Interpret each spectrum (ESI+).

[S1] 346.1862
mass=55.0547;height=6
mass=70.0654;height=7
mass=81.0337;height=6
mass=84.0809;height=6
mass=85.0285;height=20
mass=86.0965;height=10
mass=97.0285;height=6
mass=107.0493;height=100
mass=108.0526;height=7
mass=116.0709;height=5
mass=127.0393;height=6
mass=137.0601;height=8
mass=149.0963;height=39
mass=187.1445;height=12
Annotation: Assigned ions: 149.0963 C10H13O+, 107.0493 C7H7O+. Ion formula C16H28NO7+; adduct and structure open. Eluted at 2.5 min.

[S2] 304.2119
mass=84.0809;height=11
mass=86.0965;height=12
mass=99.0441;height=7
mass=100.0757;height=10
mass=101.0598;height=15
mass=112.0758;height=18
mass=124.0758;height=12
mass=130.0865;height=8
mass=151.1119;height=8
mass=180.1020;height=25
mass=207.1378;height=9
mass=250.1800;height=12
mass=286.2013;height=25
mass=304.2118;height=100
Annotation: Assigned ions: 286.2013 C15H28NO4+, 250.1800 C15H24NO2+, 112.0758 C6H10NO+, 101.0598 C5H9O2+. Likely formula C15H29NO5 ([M+H]+, ion C15H30NO5+). Eluted at 2.6 min.

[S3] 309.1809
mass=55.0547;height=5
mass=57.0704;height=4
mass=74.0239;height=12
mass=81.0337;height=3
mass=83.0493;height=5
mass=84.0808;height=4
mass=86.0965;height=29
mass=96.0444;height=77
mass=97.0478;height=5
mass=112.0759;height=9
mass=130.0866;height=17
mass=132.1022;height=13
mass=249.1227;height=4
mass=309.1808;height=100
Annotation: Fragments: 96.0444 C5H6NO+, 86.0965 C5H12N+. Best ion formula, uncertain: C16H25N2O4+. Class: Carboxylic acids and derivatives. Eluted at 2.6 min.

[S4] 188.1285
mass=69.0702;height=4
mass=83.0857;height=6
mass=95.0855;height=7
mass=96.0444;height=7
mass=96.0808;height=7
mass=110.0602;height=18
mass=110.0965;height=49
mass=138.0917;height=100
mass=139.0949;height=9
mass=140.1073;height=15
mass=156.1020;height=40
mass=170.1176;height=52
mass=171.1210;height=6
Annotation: Fragments: 170.1176 C9H16NO2+, 138.0917 C8H12NO+. Ion formula C9H18NO3+; adduct and structure open. Eluted at 2.6 min.

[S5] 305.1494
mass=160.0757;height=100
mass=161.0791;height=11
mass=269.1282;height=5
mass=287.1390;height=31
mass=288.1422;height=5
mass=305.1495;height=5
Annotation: Peaks explained: 287.1390 C16H19N2O3+, 269.1282 C16H17N2O2+, 160.0757 C10H10NO+. Likely formula C16H20N2O4 ([M+H]+, ion C16H21N2O4+). Class: Indoles and derivatives. Eluted at 2.6 min.
Candidates for C16H20N2O4 [M+H]+, with the chance of each: O=C(O)CCCCC(=O)NCCc1c[nH]c2ccc(O)cc12 (in silico) 0.20; not listed 0.80

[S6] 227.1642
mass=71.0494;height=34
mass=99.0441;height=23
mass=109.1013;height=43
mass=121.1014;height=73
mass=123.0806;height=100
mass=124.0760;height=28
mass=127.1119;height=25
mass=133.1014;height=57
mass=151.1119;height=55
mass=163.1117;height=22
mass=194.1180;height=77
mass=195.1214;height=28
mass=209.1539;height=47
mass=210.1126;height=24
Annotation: Fragment formulas: 123.0806 C8H11O+, 121.1014 C9H13+. Ion formula C13H23O3+; adduct and structure open. Eluted at 2.6 min.

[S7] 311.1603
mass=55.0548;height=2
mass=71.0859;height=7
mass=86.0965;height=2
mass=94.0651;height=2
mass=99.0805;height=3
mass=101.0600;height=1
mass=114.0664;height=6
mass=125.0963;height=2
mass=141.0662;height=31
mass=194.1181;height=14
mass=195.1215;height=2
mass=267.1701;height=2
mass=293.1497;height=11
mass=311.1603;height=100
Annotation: Fragments: 293.1497 C15H21N2O4+, 194.1181 C11H16NO2+, 141.0662 C6H9N2O2+, 71.0859 C5H11+. Likely formula C15H22N2O5 ([M+H]+, ion C15H23N2O5+). Eluted at 2.6 min.

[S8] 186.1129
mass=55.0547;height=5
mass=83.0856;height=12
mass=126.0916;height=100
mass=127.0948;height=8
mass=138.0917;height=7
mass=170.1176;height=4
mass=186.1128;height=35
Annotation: Fragments: 138.0917 C8H12NO+, 126.0916 C7H12NO+, 83.0856 C6H11+, 55.0547 C4H7+. Ion formula C9H16NO3+; adduct and structure open. Eluted at 2.6 min.

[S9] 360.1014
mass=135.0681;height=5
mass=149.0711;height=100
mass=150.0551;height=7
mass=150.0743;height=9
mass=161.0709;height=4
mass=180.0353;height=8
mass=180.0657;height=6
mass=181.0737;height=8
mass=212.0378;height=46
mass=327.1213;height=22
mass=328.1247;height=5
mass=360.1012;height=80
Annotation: Fragments: 212.0378 C9H10NO3S+, 149.0711 C8H9N2O+. [M+H]+ of Omeprazole sulfide 5-carboxylic acid (C17H17N3O4S); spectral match. COc1ccc2[nH]c(SCc3ncc(C(=O)O)c(OC)c3C)nc2c1. Eluted at 2.6 min.

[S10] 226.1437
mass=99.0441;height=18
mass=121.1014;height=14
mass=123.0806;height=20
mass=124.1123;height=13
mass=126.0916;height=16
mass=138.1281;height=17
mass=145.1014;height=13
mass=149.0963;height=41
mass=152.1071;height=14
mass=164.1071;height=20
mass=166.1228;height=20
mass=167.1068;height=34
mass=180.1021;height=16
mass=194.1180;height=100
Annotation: Peaks explained: 194.1180 C11H16NO2+, 167.1068 C10H15O2+, 166.1228 C10H16NO+, 164.1071 C10H14NO+, 149.0963 C10H13O+, 123.0806 C8H11O+. Ion formula C12H20NO3+; adduct and structure open. Eluted at 2.6 min.

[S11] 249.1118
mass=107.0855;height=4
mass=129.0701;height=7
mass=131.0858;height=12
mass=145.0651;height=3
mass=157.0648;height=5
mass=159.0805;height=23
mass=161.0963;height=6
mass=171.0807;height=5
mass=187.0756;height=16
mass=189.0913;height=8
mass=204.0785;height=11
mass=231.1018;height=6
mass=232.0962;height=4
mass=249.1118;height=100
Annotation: Main product ions: 187.0756 C12H11O2+, 159.0805 C11H11O+, 131.0858 C10H11+. Ion formula C14H17O4+; adduct and structure open. Eluted at 2.6 min.

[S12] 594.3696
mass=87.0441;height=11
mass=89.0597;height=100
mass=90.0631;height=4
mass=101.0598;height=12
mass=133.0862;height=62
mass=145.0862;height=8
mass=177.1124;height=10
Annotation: Fragment formulas: 177.1124 C8H17O4+, 145.0862 C7H13O3+, 133.0862 C6H13O3+, 101.0598 C5H9O2+, 89.0597 C4H9O2+, 87.0441 C4H7O2+. Likely formula C25H52O14 ([M+NH4]+, ion C25H56NO14+). Eluted at 2.6 min.
Candidates for C25H52O14 [M+NH4]+, with the chance of each: OCCOCCOCCOCCOCCOCCOCC(O)COCCOCCOCCOCCOCCO (in silico) 0.07; OCCOCCOCCOCCOCCOCCOCCOCCOCCOCCOCCOCC(O)CO (in silico) 0.05; COC(O)COCCOCCOCCOCCOCCOCCOCCOCCOCCOCCOCCO 0.04; OCCOCCOCCOCCOCCOCCOCCOCC(O)COCCOCCOCCOCCO (in silico) 0.03; not listed 0.81
